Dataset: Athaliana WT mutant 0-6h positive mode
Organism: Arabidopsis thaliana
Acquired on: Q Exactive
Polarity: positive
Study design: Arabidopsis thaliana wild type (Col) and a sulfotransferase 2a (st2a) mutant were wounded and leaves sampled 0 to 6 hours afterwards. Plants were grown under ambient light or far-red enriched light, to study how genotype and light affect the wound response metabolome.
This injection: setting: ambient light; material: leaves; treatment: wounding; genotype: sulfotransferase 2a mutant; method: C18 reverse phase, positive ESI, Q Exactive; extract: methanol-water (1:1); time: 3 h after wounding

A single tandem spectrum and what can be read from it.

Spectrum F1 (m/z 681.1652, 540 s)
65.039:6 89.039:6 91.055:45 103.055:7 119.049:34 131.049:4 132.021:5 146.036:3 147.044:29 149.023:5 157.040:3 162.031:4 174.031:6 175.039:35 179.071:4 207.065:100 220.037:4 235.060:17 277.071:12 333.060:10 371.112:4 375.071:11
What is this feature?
Composition C30H33O18+; not identified further.
Fragment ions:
- 277.071 C14H13O6+
- 235.060 C12H11O5+
- 207.065 C11H11O4+
- 175.039 C10H7O3+
- 149.023 C8H5O3+
- 147.044 C9H7O2+
- 131.049 C9H7O+
- 119.049 C8H7O+
- 103.055 C8H7+
- 91.055 C7H7+
- 89.039 C7H5+
- 65.039 C5H5+
